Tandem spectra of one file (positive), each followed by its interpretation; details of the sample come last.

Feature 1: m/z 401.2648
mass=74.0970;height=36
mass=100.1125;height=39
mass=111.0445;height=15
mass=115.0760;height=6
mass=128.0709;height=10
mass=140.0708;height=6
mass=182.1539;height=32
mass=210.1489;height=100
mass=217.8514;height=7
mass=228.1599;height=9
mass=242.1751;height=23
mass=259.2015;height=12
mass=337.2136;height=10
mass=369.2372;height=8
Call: Likely formula C20H36N2O6 ([M+H]+, ion C20H37N2O6+). Likely class: Fatty Acyls. Retention 343 s.
Chance of each structure for C20H36N2O6 [M+H]+: COC(=O)CCCCC(=O)NCCCCCCNC(=O)CCCCC(=O)OC, p=0.24; O=C(O)CCCCCC(=O)NCCCCCCNC(=O)CCCCCC(=O)O, p=0.03; other, p=0.73
Peak assignments: 337.2136 C18H29N2O4+; 259.2015 C13H27N2O3+; 242.1751 C13H24NO3+; 228.1599 C12H22NO3+; 210.1489 C12H20NO2+; 182.1539 C11H20NO+; 140.0708 C7H10NO2+; 128.0709 C6H10NO2+; 115.0760 C6H11O2+; 111.0445 C6H7O2+; 100.1125 C6H14N+; 74.0970 C4H12N+

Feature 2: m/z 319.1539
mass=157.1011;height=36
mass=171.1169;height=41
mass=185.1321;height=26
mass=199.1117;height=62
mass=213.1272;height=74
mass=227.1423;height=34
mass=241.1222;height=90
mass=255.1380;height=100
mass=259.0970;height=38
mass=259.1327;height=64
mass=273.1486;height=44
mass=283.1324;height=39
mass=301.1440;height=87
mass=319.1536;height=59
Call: Composition C18H23O5+; not identified further. Retention 378 s.
Peak assignments: 319.1536 C18H23O5+ (precursor); 301.1440 C18H21O4+; 273.1486 C17H21O3+; 259.1327 C16H19O3+; 259.0970 C15H15O4+; 255.1380 C17H19O2+; 241.1222 C16H17O2+; 213.1272 C15H17O+; 199.1117 C14H15O+; 185.1321 C14H17+; 171.1169 C13H15+; 157.1011 C12H13+

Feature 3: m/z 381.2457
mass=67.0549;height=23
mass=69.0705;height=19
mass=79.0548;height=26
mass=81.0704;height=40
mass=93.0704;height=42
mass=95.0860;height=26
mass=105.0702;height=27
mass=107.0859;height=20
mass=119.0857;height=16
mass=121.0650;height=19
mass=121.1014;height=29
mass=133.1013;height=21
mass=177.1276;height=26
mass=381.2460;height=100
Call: The ion is best explained as C22H37O3S+. Retention 387 s.
Peak assignments: 381.2460 C22H37O3S+ (precursor); 177.1276 C12H17O+; 133.1013 C10H13+; 121.1014 C9H13+; 121.0650 C8H9O+; 119.0857 C9H11+; 107.0859 C8H11+; 105.0702 C8H9+; 95.0860 C7H11+; 93.0704 C7H9+; 81.0704 C6H9+; 79.0548 C6H7+; 69.0705 C5H9+; 67.0549 C5H7+

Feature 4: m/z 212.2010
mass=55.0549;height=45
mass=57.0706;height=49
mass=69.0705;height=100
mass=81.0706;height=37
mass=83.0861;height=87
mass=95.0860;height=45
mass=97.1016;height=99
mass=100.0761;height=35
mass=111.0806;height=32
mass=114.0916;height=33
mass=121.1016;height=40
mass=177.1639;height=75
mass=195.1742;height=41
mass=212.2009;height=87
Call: Composition C13H26NO+; not identified further. Retention 415 s.
Peak assignments: 212.2009 C13H26NO+ (precursor); 195.1742 C13H23O+; 177.1639 C13H21+; 114.0916 C6H12NO+; 111.0806 C7H11O+; 100.0761 C5H10NO+; 97.1016 C7H13+; 95.0860 C7H11+; 83.0861 C6H11+; 81.0706 C6H9+; 69.0705 C5H9+; 57.0706 C4H9+; 55.0549 C4H7+

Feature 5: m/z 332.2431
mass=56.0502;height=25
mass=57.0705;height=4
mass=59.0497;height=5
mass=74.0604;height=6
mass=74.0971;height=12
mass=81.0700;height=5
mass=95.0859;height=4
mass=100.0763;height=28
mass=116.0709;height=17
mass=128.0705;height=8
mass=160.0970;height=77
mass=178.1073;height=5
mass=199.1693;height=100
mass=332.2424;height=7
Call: Likely formula C17H33NO5 ([M+H]+, ion C17H34NO5+). Retention 442 s.
Peak assignments: 332.2424 C17H34NO5+ (precursor); 199.1693 C12H23O2+; 178.1073 C7H16NO4+; 160.0970 C7H14NO3+; 128.0705 C6H10NO2+; 116.0709 C5H10NO2+; 100.0763 C5H10NO+; 81.0700 C6H9+; 74.0971 C4H12N+; 74.0604 C3H8NO+; 59.0497 C3H7O+; 56.0502 C3H6N+

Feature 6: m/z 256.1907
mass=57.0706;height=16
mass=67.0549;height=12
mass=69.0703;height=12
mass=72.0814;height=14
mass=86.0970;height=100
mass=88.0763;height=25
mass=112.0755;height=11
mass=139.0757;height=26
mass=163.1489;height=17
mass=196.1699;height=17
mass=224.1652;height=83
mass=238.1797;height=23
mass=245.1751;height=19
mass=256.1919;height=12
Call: Likely formula C14H25NO3 ([M+H]+, ion C14H26NO3+). Retention 442 s.
Chance of each structure for C14H25NO3 [M+H]+: O=C(O)CCCCCCCC(=O)N1CCCCC1 (in silico), p=0.10; 7-(cyclohexanecarbonylamino)heptanoic acid, O=C(O)CCCCCCNC(=O)C1CCCCC1, p=0.04; other, p=0.86
Peak assignments: 256.1919 C14H26NO3+ (precursor); 224.1652 C13H22NO2+; 196.1699 C12H22NO+; 163.1489 C12H19+; 139.0757 C8H11O2+; 112.0755 C6H10NO+; 88.0763 C4H10NO+; 86.0970 C5H12N+; 72.0814 C4H10N+; 69.0703 C5H9+; 67.0549 C5H7+; 57.0706 C4H9+

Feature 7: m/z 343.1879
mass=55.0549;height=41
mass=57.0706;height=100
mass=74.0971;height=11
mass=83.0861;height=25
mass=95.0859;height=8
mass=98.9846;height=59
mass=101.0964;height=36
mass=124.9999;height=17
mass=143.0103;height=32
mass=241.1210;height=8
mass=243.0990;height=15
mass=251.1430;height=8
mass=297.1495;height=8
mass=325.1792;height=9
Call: Likely formula C14H31O7P ([M+H]+, ion C14H32O7P+). Likely class: Organic phosphoric acids and derivatives. Retention 445 s.
Chance of each structure for C14H31O7P [M+H]+: bis(2-butoxyethyl) 2-hydroxyethyl phosphate, CCCCOCCOP(=O)(OCCO)OCCOCCCC, p=0.24; CCCCOCCOCCOP(=O)(O)OCCOCCCC (in silico), p=0.05; other, p=0.71
Peak assignments: 325.1792 C14H30O6P+; 243.0990 C8H20O6P+; 241.1210 C9H22O5P+; 143.0103 C2H8O5P+; 124.9999 C2H6O4P+; 101.0964 C6H13O+; 98.9846 H4O4P+; 95.0859 C7H11+; 83.0861 C6H11+; 57.0706 C4H9+; 55.0549 C4H7+

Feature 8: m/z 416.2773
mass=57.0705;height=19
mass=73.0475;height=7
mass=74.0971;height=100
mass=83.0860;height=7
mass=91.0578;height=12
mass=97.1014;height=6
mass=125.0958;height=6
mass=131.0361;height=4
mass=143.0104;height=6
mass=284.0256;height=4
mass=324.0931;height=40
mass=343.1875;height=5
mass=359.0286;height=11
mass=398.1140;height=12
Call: Composition C18H43NO7P+; not identified further. Retention 446 s.
Peak assignments: 143.0104 C2H8O5P+; 125.0958 C8H13O+; 97.1014 C7H13+; 83.0860 C6H11+; 57.0705 C4H9+

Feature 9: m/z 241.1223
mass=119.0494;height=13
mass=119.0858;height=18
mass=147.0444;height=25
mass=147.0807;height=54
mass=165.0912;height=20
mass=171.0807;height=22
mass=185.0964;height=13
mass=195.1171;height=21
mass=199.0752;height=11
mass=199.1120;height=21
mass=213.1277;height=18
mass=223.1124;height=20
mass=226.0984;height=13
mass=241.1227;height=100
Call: Composition C16H17O2+; not identified further. Retention 464 s.
Peak assignments: 241.1227 C16H17O2+ (precursor); 223.1124 C16H15O+; 213.1277 C15H17O+; 199.1120 C14H15O+; 199.0752 C13H11O2+; 195.1171 C15H15+; 185.0964 C13H13O+; 171.0807 C12H11O+; 165.0912 C10H13O2+; 147.0807 C10H11O+; 147.0444 C9H7O2+; 119.0858 C9H11+; 119.0494 C8H7O+

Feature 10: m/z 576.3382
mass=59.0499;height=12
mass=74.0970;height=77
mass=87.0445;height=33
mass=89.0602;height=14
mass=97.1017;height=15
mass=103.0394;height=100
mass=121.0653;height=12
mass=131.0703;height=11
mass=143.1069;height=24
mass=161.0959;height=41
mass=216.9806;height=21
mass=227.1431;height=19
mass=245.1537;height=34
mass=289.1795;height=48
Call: Composition C28H50NO11+; not identified further. Retention 469 s.
Peak assignments: 245.1537 C16H21O2+; 227.1431 C16H19O+; 161.0959 C11H13O+; 143.1069 C8H15O2+; 131.0703 C6H11O3+; 121.0653 C8H9O+; 103.0394 C4H7O3+; 97.1017 C7H13+; 89.0602 C4H9O2+; 87.0445 C4H7O2+; 59.0499 C3H7O+

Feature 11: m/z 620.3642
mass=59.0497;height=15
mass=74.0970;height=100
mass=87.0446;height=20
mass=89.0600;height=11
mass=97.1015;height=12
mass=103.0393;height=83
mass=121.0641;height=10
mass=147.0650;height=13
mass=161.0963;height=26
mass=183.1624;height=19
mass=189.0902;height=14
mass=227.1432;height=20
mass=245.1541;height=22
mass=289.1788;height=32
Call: Composition C30H54NO12+; not identified further. Likely class: Benzene and substituted derivatives. Retention 472 s.
Peak assignments: 245.1541 C16H21O2+; 227.1432 C16H19O+; 161.0963 C11H13O+; 147.0650 C6H11O4+; 103.0393 C4H7O3+; 97.1015 C7H13+; 89.0600 C4H9O2+; 87.0446 C4H7O2+; 59.0497 C3H7O+

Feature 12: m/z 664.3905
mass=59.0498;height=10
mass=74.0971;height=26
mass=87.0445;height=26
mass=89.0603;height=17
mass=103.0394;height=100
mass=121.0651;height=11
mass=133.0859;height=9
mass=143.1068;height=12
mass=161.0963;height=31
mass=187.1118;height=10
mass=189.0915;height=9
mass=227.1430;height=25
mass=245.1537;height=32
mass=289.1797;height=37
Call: Composition C32H58NO13+; not identified further. Retention 474 s.
Peak assignments: 245.1537 C16H21O2+; 227.1430 C16H19O+; 189.0915 C12H13O2+; 187.1118 C13H15O+; 161.0963 C11H13O+; 143.1068 C8H15O2+; 133.0859 C6H13O3+; 121.0651 C8H9O+; 103.0394 C4H7O3+; 89.0603 C4H9O2+; 87.0445 C4H7O2+; 59.0498 C3H7O+

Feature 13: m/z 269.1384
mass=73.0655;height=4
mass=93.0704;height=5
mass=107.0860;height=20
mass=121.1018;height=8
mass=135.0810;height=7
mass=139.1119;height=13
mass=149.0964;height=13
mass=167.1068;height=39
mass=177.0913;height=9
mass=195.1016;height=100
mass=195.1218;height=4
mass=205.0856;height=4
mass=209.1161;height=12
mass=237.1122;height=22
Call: Likely formula C14H20O5 ([M+H]+, ion C14H21O5+). Retention 497 s.
Peak assignments: 237.1122 C13H17O4+; 205.0856 C12H13O3+; 195.1016 C11H15O3+; 177.0913 C11H13O2+; 167.1068 C10H15O2+; 149.0964 C10H13O+; 139.1119 C9H15O+; 135.0810 C9H11O+; 121.1018 C9H13+; 107.0860 C8H11+; 93.0704 C7H9+; 73.0655 C4H9O+

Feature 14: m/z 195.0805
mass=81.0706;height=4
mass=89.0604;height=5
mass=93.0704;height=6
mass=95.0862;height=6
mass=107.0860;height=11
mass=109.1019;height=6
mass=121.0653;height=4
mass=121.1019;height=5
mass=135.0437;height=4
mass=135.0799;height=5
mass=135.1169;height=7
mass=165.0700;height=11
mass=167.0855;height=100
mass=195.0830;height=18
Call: Composition C14H11O+; not identified further. Retention 508 s.
Peak assignments: 195.0830 C14H11O+ (precursor); 167.0855 C13H11+; 165.0700 C13H9+

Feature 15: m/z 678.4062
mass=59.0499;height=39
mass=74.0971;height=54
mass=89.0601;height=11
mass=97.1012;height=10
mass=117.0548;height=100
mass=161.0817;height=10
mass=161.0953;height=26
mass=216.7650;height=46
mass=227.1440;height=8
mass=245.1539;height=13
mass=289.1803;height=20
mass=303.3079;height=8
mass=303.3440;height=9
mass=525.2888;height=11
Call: Composition C33H60NO13+; not identified further. Likely class: Benzene and substituted derivatives. Retention 519 s.
Peak assignments: 289.1803 C18H25O3+; 245.1539 C16H21O2+; 227.1440 C16H19O+; 161.0817 C7H13O4+; 117.0548 C5H9O3+; 97.1012 C7H13+; 89.0601 C4H9O2+; 59.0499 C3H7O+

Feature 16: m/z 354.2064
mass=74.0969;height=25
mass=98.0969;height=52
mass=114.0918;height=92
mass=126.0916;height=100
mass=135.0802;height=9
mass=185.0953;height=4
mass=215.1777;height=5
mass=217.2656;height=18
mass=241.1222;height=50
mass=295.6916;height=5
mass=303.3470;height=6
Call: Composition C22H28NO3+; not identified further. Retention 521 s.
Peak assignments: 241.1222 C16H17O2+; 135.0802 C9H11O+; 126.0916 C7H12NO+; 114.0918 C6H12NO+; 98.0969 C6H12N+; 74.0969 C4H12N+

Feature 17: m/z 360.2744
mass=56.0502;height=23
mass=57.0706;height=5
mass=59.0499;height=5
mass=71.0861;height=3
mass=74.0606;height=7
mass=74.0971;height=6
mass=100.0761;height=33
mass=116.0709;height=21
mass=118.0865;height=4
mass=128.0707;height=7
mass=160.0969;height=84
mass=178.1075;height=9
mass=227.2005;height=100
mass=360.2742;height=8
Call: Likely formula C19H37NO5 ([M+H]+, ion C19H38NO5+). Retention 533 s.
Peak assignments: 360.2742 C19H38NO5+ (precursor); 227.2005 C14H27O2+; 178.1075 C7H16NO4+; 160.0969 C7H14NO3+; 128.0707 C6H10NO2+; 118.0865 C5H12NO2+; 116.0709 C5H10NO2+; 100.0761 C5H10NO+; 74.0971 C4H12N+; 74.0606 C3H8NO+; 59.0499 C3H7O+; 57.0706 C4H9+; 56.0502 C3H6N+

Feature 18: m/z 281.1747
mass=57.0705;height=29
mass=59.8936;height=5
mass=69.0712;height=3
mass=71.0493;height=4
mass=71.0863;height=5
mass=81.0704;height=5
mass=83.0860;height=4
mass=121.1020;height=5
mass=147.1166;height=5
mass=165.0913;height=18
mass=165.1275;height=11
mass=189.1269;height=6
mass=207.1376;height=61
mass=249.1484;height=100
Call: Composition C16H25O4+; not identified further. Retention 539 s.
Peak assignments: 249.1484 C15H21O3+; 207.1376 C13H19O2+; 165.1275 C11H17O+; 165.0913 C10H13O2+; 147.1166 C11H15+; 121.1020 C9H13+; 83.0860 C6H11+; 81.0704 C6H9+; 71.0863 C5H11+; 71.0493 C4H7O+; 57.0705 C4H9+

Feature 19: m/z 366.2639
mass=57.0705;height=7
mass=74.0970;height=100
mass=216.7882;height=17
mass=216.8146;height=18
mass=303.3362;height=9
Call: Composition C21H36NO4+; not identified further. Retention 564 s.
Peak assignments: 74.0970 C4H12N+; 57.0705 C4H9+

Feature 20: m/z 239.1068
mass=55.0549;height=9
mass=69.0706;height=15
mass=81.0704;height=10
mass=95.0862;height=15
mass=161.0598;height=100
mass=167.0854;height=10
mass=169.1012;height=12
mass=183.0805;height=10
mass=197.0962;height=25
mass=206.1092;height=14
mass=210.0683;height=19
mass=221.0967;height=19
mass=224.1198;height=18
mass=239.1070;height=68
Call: Composition C16H15O2+; not identified further. Retention 576 s.
Peak assignments: 239.1070 C16H15O2+ (precursor); 221.0967 C16H13O+; 210.0683 C14H10O2+•; 197.0962 C14H13O+; 183.0805 C13H11O+; 169.1012 C13H13+; 167.0854 C13H11+; 161.0598 C10H9O2+; 81.0704 C6H9+; 69.0706 C5H9+; 55.0549 C4H7+

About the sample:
Source given for the study: environmental samples
MS platform: Q Exactive HF
Preparation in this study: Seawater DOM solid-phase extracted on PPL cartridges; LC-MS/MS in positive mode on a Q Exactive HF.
Sample: setting: incubation experiment E2; method: LC-MS/MS positive mode, Q Exactive HF; extract: PPL solid-phase extraction; material: seawater dissolved organic matter
Dataset: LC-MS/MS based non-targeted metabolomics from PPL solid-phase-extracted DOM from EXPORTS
Tags: DOM, LC-MS/MS
